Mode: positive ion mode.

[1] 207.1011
73.065(43) "C4H9O+"
84.960(436)
102.970(103)
105.070(39)
119.085(32)
120.081(69)
120.980(51)
121.065(31)
125.986(101)
133.065(334) "C9H9O+ loss of C3H6O2"
133.101(31)
135.044(999) "C8H7O2+ loss of C4H8O"
136.047(58)
143.085(44) "C11H11+ loss of CH2O2 + H2O"
143.997(232)
145.064(86) "C10H9O+ loss of C2H6O2"
147.080(93) "C10H11O+ loss of C2H4O2"
147.117(58)
161.096(238) "C11H13O+ loss of CH2O2"
162.007(36)
167.012(95)
167.058(34)
171.080(123) "C12H11O+ loss of 2 H2O"
175.112(40)
185.071(40)
189.091(89) "C12H13O2+ loss of H2O"
189.127(28)
207.100(80) "precursor"
ID: Ion formula C12H15O3+; adduct and structure open. tR 5.8 min.

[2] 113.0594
53.002(18)
67.054(32) "C5H7+ loss of CH2O2"
68.049(29)
69.033(636) "C4H5O+ loss of C2H4O"
69.070(36) "C5H9+ loss of CO2"
70.029(44)
70.037(15)
70.065(17)
79.054(49)
95.049(18)
96.008(25)
96.081(64)
97.065(18)
113.059(999) "precursor"
ID: Ion formula C6H9O2+; adduct and structure open. tR 5.9 min.

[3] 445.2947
105.070(33)
109.065(30)
119.085(31)
121.065(39)
123.080(36)
133.101(32)
145.101(38)
159.116(35)
161.132(60) "C12H17+"
168.102(55)
170.117(49)
171.116(31)
201.164(29)
213.163(30)
214.107(131)
219.174(45) "C15H23O+"
285.185(31)
295.205(48) "C21H27O+"
313.215(214) "C21H29O2+"
314.218(32)
341.210(71) "C22H29O3+"
391.262(151) "C27H35O2+ loss of 3 H2O"
392.264(32)
409.273(999) "C27H37O3+ loss of 2 H2O"
410.276(191)
427.283(224) "C27H39O4+ loss of H2O"
428.282(79)
445.294(464) "precursor"
ID: C27H41O5+; most likely C27H40O5 as [M+H]+. No structure assigned. tR 6.0 min.

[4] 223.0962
75.044(42) "C3H7O2+"
111.044(557) "C6H7O2+"
113.963(52)
119.049(42) "C8H7O+"
119.085(62) "C9H11+"
121.065(44) "C8H9O+"
135.044(185) "C8H7O2+ loss of C4H8O2"
141.958(51)
145.065(272) "C10H9O+ loss of C2H6O3"
147.080(134) "C10H11O+ loss of C2H4O3"
149.023(41) "C8H5O3+ loss of C4H10O"
149.059(350) "C9H9O2+ loss of C3H6O2"
149.096(40) "C10H13O+ loss of C2H2O3"
153.091(70) "C9H13O2+ loss of C3H2O2"
159.080(42) "C11H11O+ loss of CH2O2 + H2O"
159.969(80)
163.075(84) "C10H11O2+ loss of C2H4O2"
173.059(104) "C11H9O2+ loss of CH6O2"
177.091(102) "C11H13O2+ loss of CH2O2"
179.106(111) "C11H15O2+ loss of CO2"
181.086(944) "C10H13O3+ loss of C2H2O"
182.090(50)
183.101(69)
187.075(117) "C12H11O2+ loss of 2 H2O"
191.070(159) "C11H11O3+ loss of CH4O"
205.086(598) "C12H13O3+ loss of H2O"
206.090(41)
223.096(999) "precursor"
ID: Ion formula C12H15O4+; adduct and structure open. tR 5.8 min.

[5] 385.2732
67.054(194) "C5H7+"
81.070(725) "C6H9+"
93.070(460) "C7H9+"
95.085(718) "C7H11+"
105.070(274) "C8H9+"
107.085(688) "C8H11+"
109.101(525) "C8H13+"
119.085(356) "C9H11+"
121.101(578)
123.117(532) "C9H15+"
133.101(356) "C10H13+"
135.117(472) "C10H15+"
145.101(267) "C11H13+"
147.117(365) "C11H15+"
149.132(389) "C11H17+"
157.101(220) "C12H13+"
159.116(243) "C12H15+"
161.132(276) "C12H17+"
163.148(237) "C12H19+"
173.132(253) "C13H17+"
185.132(209) "C14H17+"
214.107(197)
215.179(172) "C16H23+"
231.137(193) "C15H19O2+"
293.214(275)
367.263(633) "C25H35O2+ loss of H2O"
368.262(201)
385.274(999) "precursor"
ID: Ion formula C25H37O3+; adduct and structure open. tR 5.9 min.

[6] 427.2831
67.054(66) "C5H7+"
85.065(283) "C5H9O+"
91.054(98) "C7H7+"
95.085(67) "C7H11+"
105.070(229) "C8H9+"
113.059(201) "C6H9O2+"
119.085(140) "C9H11+"
123.080(61) "C8H11O+"
143.085(113) "C11H11+"
161.132(866) "C12H17+"
168.102(404)
189.127(170) "C13H17O+"
194.081(70)
209.132(114) "C16H17+"
212.091(82)
249.163(145) "C19H21+"
261.184(241) "C17H25O2+"
267.174(999) "C19H23O+"
268.177(128)
279.210(78) "C21H27+"
285.184(316) "C19H25O2+"
295.205(96) "C21H27O+"
297.220(210) "C21H29O+"
391.262(261) "C27H35O2+ loss of 2 H2O"
392.264(66)
409.272(517) "C27H37O3+ loss of H2O"
410.274(147)
427.283(454) "precursor"
ID: Ion formula C27H39O4+; adduct and structure open. tR 5.9 min.

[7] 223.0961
75.044(44) "C3H7O2+"
91.054(46) "C7H7+"
111.044(558) "C6H7O2+"
113.963(66)
119.049(43) "C8H7O+"
119.085(64) "C9H11+"
135.044(173) "C8H7O2+ loss of C4H8O2"
141.958(65)
145.065(296) "C10H9O+ loss of C2H6O3"
147.080(120) "C10H11O+ loss of C2H4O3"
149.023(42) "C8H5O3+ loss of C4H10O"
149.059(366) "C9H9O2+ loss of C3H6O2"
153.091(76) "C9H13O2+ loss of C3H2O2"
159.080(49) "C11H11O+ loss of CH2O2 + H2O"
159.969(91)
163.075(84) "C10H11O2+ loss of C2H4O2"
173.059(110) "C11H9O2+ loss of CH6O2"
177.091(99) "C11H13O2+ loss of CH2O2"
179.106(113) "C11H15O2+ loss of CO2"
181.086(946) "C10H13O3+ loss of C2H2O"
182.091(46)
182.985(56)
183.101(83)
187.075(109) "C12H11O2+ loss of 2 H2O"
191.070(172) "C11H11O3+ loss of CH4O"
205.086(611) "C12H13O3+ loss of H2O"
206.089(44)
223.096(999) "precursor"
ID: Ion formula C12H15O4+; adduct and structure open. tR 6.0 min.

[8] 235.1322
83.013(25) "C4H3O2+"
95.085(26) "C7H11+"
105.070(46) "C8H9+"
119.085(65) "C9H11+"
123.080(37) "C8H11O+"
131.085(53) "C10H11+"
133.101(41) "C10H13+"
139.039(57) "C7H7O3+ loss of C7H12"
142.077(57) "C11H10+•"
144.093(49) "C11H12+•"
147.080(41) "C10H11O+ loss of C4H8O2"
147.116(85) "C11H15+ loss of C3H4O3"
151.111(23) "C10H15O+ loss of C4H4O2"
157.101(131) "C12H13+ loss of C2H6O3"
159.116(150) "C12H15+ loss of C2H4O3"
161.096(49) "C11H13O+ loss of C3H6O2"
175.111(158) "C12H15O+ loss of C2H4O2"
176.119(58) "C12H16O+•"
179.106(35) "C11H15O2+ loss of C3H4O"
185.096(114) "C13H13O+ loss of CH6O2"
189.127(121) "C13H17O+ loss of CH2O2"
191.143(64) "C13H19O+ loss of CO2"
193.122(69) "C12H17O2+ loss of C2H2O"
202.099(22) "C13H14O2+•"
203.106(103) "C13H15O2+ loss of CH4O"
207.137(43) "C13H19O2+ loss of CO"
217.122(22) "C14H17O2+ loss of H2O"
235.132(999) "precursor"
ID: Ion formula C14H19O3+; adduct and structure open. Class: Pyrans. tR 5.8 min.

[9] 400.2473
79.054(91) "C6H7+"
81.070(163) "C6H9+"
84.044(132) "C4H6NO+"
93.070(105) "C7H9+"
95.085(135) "C7H11+"
105.070(215) "C8H9+"
107.085(237) "C8H11+"
109.065(103)
109.101(102) "C8H13+"
119.085(105) "C9H11+"
121.101(103)
131.085(73) "C10H11+"
133.101(90) "C10H13+"
145.101(304) "C11H13+"
152.034(90) "C7H6NO3+"
152.070(72) "C8H10NO2+"
159.116(136) "C12H15+"
163.148(75) "C12H19+"
178.086(148) "C10H12NO2+"
182.081(77) "C9H12NO3+"
188.055(107)
196.096(360) "C10H14NO3+"
201.163(999) "C15H21+"
202.167(87)
229.194(82)
332.184(71) "C19H26NO4+ loss of C5H8"
382.237(201) "C24H32NO3+ loss of H2O"
400.247(399) "precursor"
ID: Tentative: Altersetin (C24H33NO4, [M+H]+), CC=CC=CC1C=CC2CC(C)CCC2C1(C)C(O)=C1C(=O)C(C(C)O)N=C1O, or a close isomer. Could also be CC=CC=CC1C=CC2CC(C)CCC2C1(C)C(=O)c1c(O)[nH]c(C(C)O)c1O. tR 6.0 min.

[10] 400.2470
79.054(95) "C6H7+"
81.070(171) "C6H9+"
84.044(138) "C4H6NO+"
93.070(114) "C7H9+"
95.085(149) "C7H11+"
105.070(242) "C8H9+"
107.085(229) "C8H11+"
109.101(118) "C8H13+"
119.085(116) "C9H11+"
121.101(119)
131.085(98) "C10H11+"
133.101(102) "C10H13+"
145.101(342) "C11H13+"
147.117(89) "C11H15+"
152.070(80) "C8H10NO2+"
159.116(169) "C12H15+"
161.132(99) "C12H17+"
173.132(92) "C13H17+"
178.086(156) "C10H12NO2+"
182.081(78) "C9H12NO3+"
188.055(124)
196.096(386) "C10H14NO3+"
201.163(999) "C15H21+"
202.167(88)
229.194(83)
332.185(72) "C19H26NO4+ loss of C5H8"
382.237(230) "C24H32NO3+ loss of H2O"
400.247(384) "precursor"
ID: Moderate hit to Altersetin, CC=CC=CC1C=CC2CC(C)CCC2C1(C)C(O)=C1C(=O)C(C(C)O)N=C1O; C24H33NO4 as [M+H]+. The formula is firmer than the structure. The isomer CC=CC=CC1C=CC2CC(C)CCC2C1(C)C(=O)c1c(O)[nH]c(C(C)O)c1O fits about as well. tR 5.8 min.

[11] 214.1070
57.070(125) "C4H9+"
69.070(21)
81.070(30)
85.065(73) "C5H9O+"
86.096(58) "C5H12N+"
88.076(24)
95.085(27)
102.018(21)
129.091(21)
140.034(24)
154.086(31)
172.096(999) "C8H14NO3+ loss of C2H2O"
173.100(45)
196.096(40)
214.107(312) "precursor"
ID: Ion formula C10H16NO4+; adduct and structure open. tR 5.7 min.

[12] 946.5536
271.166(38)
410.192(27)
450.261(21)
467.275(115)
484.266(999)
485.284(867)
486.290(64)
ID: Not annotated. tR 6.0 min.

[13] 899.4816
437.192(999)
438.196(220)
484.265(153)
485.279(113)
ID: Not annotated. tR 5.8 min.

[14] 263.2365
57.070(89) "C4H9+"
67.054(336) "C5H7+"
69.070(98) "C5H9+"
71.085(70) "C5H11+"
81.070(574) "C6H9+"
83.085(138) "C6H11+"
91.054(75) "C7H7+"
93.070(131) "C7H9+"
95.085(615) "C7H11+"
97.101(78) "C7H13+"
105.070(66) "C8H9+"
107.085(115) "C8H11+"
109.101(421) "C8H13+"
119.085(90) "C9H11+"
121.101(179)
123.117(215) "C9H15+"
133.101(126) "C10H13+"
135.117(118) "C10H15+"
137.132(91) "C10H17+"
147.117(120) "C11H15+"
149.132(108) "C11H17+"
151.148(103) "C11H19+"
161.132(132) "C12H17+"
163.148(108) "C12H19+"
165.163(124) "C12H21+ loss of C6H10O"
175.148(99) "C13H19+ loss of C5H12O"
245.226(420) "C18H29+ loss of H2O"
263.236(999) "precursor"
ID: Ion formula C18H31O+; adduct and structure open. Class: Fatty Acyls. tR 6.0 min.

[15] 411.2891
67.054(133) "C5H7+"
69.070(109) "C5H9+"
81.070(98) "C6H9+"
85.065(550) "C5H9O+"
95.085(115) "C7H11+"
105.070(86) "C8H9+"
107.085(89) "C8H11+"
113.059(288) "C6H9O2+"
119.085(100) "C9H11+"
121.101(82)
143.085(91) "C11H11+"
145.101(124) "C11H13+"
159.117(132) "C12H15+"
170.117(134)
182.117(336)
199.148(104) "C15H19+"
213.163(113) "C16H21+"
214.107(495)
225.163(90) "C17H21+"
231.174(94) "C16H23O+"
251.179(140) "C19H23+"
269.190(999) "C19H25O+"
270.193(141)
297.220(144) "C21H29O+"
299.236(96) "C21H31O+"
393.276(221)
394.276(209)
411.286(838) "precursor"
ID: Ion formula C27H39O3+; adduct and structure open. Class: Steroids and steroid derivatives. tR 6.0 min.

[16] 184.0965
67.054(35) "C5H7+"
72.081(26) "C4H10N+"
81.070(75) "C6H9+"
83.049(41) "C5H7O+"
84.960(38)
93.070(43) "C7H9+ loss of C2H5NO3"
95.085(31) "C7H11+ loss of C2H3NO3"
97.065(49) "C6H9O+ loss of C3H5NO2"
105.033(24) "C7H5O+ loss of C2H9NO2"
111.044(33) "C6H7O2+ loss of C3H7NO"
111.080(27) "C7H11O+ loss of C2H3NO2"
121.064(35) "C8H9O+ loss of CH5NO2"
121.101(61)
123.044(49) "C7H7O2+ loss of C2H7NO"
123.080(30) "C8H11O+ loss of CH3NO2"
123.116(24)
124.075(25) "C7H10NO+ loss of C2H4O2"
125.059(285) "C7H9O2+ loss of C2H5NO"
139.075(376) "C8H11O2+ loss of CH3NO"
141.054(35) "C7H9O3+ loss of C2H5N"
142.049(62) "C6H8NO3+ loss of C3H6"
142.086(54) "C7H12NO2+ loss of C2H2O"
157.086(60) "C8H13O3+ loss of HCN"
165.091(39)
166.085(91) "C9H12NO2+ loss of H2O"
167.070(211) "C9H11O3+ loss of NH3"
167.106(44)
184.096(999) "precursor"
ID: C9H14NO3+; most likely C9H13NO3 as [M+H]+. No structure assigned. tR 5.7 min.
Candidates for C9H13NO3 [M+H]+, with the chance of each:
3-Aipta, CC(=O)C1=C(O)C(C(C)C)NC1=O (20%)
not listed (80%)

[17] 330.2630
55.054(271) "C4H7+"
67.054(792) "C5H7+"
69.070(482) "C5H9+"
79.054(297) "C6H7+"
81.070(999) "C6H9+"
83.085(434) "C6H11+"
93.070(662) "C7H9+"
95.085(684) "C7H11+"
97.101(312) "C7H13+"
105.070(254) "C8H9+"
107.085(466) "C8H11+"
109.101(929) "C8H13+"
119.085(321) "C9H11+"
121.101(481)
123.117(408) "C9H15+"
125.096(317) "C8H13O+"
133.101(284) "C10H13+"
135.116(346) "C10H15+"
139.112(473) "C9H15O+"
147.117(350) "C11H15+"
149.132(231) "C11H17+"
155.106(343) "C9H15O2+"
161.132(255) "C12H17+"
173.117(826) "C9H17O3+"
189.112(284) "C9H17O4+"
211.132(240)
277.216(911) "C18H29O2+ loss of 2 H2O + NH3"
295.228(487)
ID: C18H36NO4+; most likely C18H32O4 as [M+NH4]+. No structure assigned. tR 5.8 min.

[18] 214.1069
57.070(118) "C4H9+"
81.070(26)
85.065(69) "C5H9O+"
86.096(49) "C5H12N+"
88.076(26)
95.085(22)
102.018(22)
129.091(21)
140.034(22)
145.101(29)
154.086(23)
159.117(25)
172.096(999) "C8H14NO3+ loss of C2H2O"
173.100(52)
173.132(22)
196.097(47) "C10H14NO3+ loss of H2O"
214.107(330) "precursor"
ID: Ion formula C10H16NO4+; adduct and structure open. tR 5.9 min.

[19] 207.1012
73.065(45) "C4H9O+"
84.960(492)
93.070(27)
102.970(112)
105.070(35)
108.044(26)
120.081(65)
120.981(55)
121.065(23)
125.986(114)
133.065(304) "C9H9O+ loss of C3H6O2"
135.044(999) "C8H7O2+ loss of C4H8O"
136.047(44)
143.085(42) "C11H11+ loss of CH2O2 + H2O"
143.997(259)
145.065(85) "C10H9O+ loss of C2H6O2"
147.044(23)
147.080(81) "C10H11O+ loss of C2H4O2"
147.116(27)
159.080(21)
161.096(221) "C11H13O+ loss of CH2O2"
162.007(43)
166.086(29)
167.012(122)
171.080(110) "C12H11O+ loss of 2 H2O"
189.091(93) "C12H13O2+ loss of H2O"
207.100(75) "precursor"
ID: Ion formula C12H15O3+; adduct and structure open. tR 6.0 min.

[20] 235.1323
83.049(29) "C5H7O+"
95.085(29) "C7H11+"
105.070(47) "C8H9+"
119.085(66) "C9H11+"
123.080(38) "C8H11O+"
131.085(43) "C10H11+"
133.101(37) "C10H13+"
139.039(90) "C7H7O3+ loss of C7H12"
142.077(41) "C11H10+•"
144.093(41) "C11H12+•"
147.080(38) "C10H11O+ loss of C4H8O2"
147.117(82) "C11H15+ loss of C3H4O3"
151.111(25) "C10H15O+ loss of C4H4O2"
157.101(124) "C12H13+ loss of C2H6O3"
159.117(128) "C12H15+ loss of C2H4O3"
161.096(48) "C11H13O+ loss of C3H6O2"
175.111(152) "C12H15O+ loss of C2H4O2"
176.119(46) "C12H16O+•"
179.106(35) "C11H15O2+ loss of C3H4O"
185.096(96) "C13H13O+ loss of CH6O2"
189.127(105) "C13H17O+ loss of CH2O2"
191.143(57) "C13H19O+ loss of CO2"
193.122(70) "C12H17O2+ loss of C2H2O"
203.106(94) "C13H15O2+ loss of CH4O"
207.138(44) "C13H19O2+ loss of CO"
217.086(31)
217.121(24) "C14H17O2+ loss of H2O"
235.132(999) "precursor"
ID: Ion formula C14H19O3+; adduct and structure open. Class: Pyrans. tR 5.9 min.

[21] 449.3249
67.054(49) "C5H7+"
85.065(223) "C5H9O+"
95.049(39)
95.085(37)
113.059(212) "C6H9O2+"
114.063(41)
121.101(44)
143.106(60) "C8H15O2+"
145.101(63) "C11H13+"
159.117(70) "C12H15+"
161.132(41) "C12H17+"
253.195(603)
254.199(93)
269.189(83)
270.193(144)
271.205(999) "C19H27O+"
272.209(121)
283.241(43) "C21H31+"
289.215(360) "C19H29O2+"
290.219(41)
373.272(49) "C24H37O3+ loss of C3H8O2"
394.281(50)
395.292(64)
412.292(149)
413.300(93)
430.302(142)
431.314(272) "C27H43O4+ loss of H2O"
449.325(358) "precursor"
ID: C27H45O5+; most likely C27H44O5 as [M+H]+. No structure assigned. Class: Steroids and steroid derivatives. tR 5.9 min.

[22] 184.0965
67.054(29) "C5H7+"
81.070(74) "C6H9+"
83.049(41) "C5H7O+"
84.960(25)
93.070(42) "C7H9+ loss of C2H5NO3"
95.085(26) "C7H11+ loss of C2H3NO3"
97.065(47) "C6H9O+ loss of C3H5NO2"
100.076(24) "C5H10NO+ loss of C4H4O2"
111.044(26) "C6H7O2+ loss of C3H7NO"
111.080(30) "C7H11O+ loss of C2H3NO2"
121.065(33) "C8H9O+ loss of CH5NO2"
121.101(66)
123.044(47) "C7H7O2+ loss of C2H7NO"
123.080(30) "C8H11O+ loss of CH3NO2"
123.117(27)
124.075(23) "C7H10NO+ loss of C2H4O2"
125.059(284) "C7H9O2+ loss of C2H5NO"
139.075(372) "C8H11O2+ loss of CH3NO"
140.079(22)
141.054(33) "C7H9O3+ loss of C2H5N"
142.049(55) "C6H8NO3+ loss of C3H6"
142.086(50) "C7H12NO2+ loss of C2H2O"
157.086(59) "C8H13O3+ loss of HCN"
165.091(37)
166.085(101) "C9H12NO2+ loss of H2O"
167.070(223) "C9H11O3+ loss of NH3"
167.106(46)
184.096(999) "precursor"
ID: C9H14NO3+; most likely C9H13NO3 as [M+H]+. No structure assigned. tR 5.9 min.
Candidates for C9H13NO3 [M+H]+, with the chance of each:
3-Aipta, CC(=O)C1=C(O)C(C(C)C)NC1=O (20%)
not listed (80%)

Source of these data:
Sample origin: Alternaria
MS platform: Q Exactive
Run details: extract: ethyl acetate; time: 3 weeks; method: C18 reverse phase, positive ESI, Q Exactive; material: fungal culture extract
Dataset: Chemical and Genetic Fungal Diversity
Accession: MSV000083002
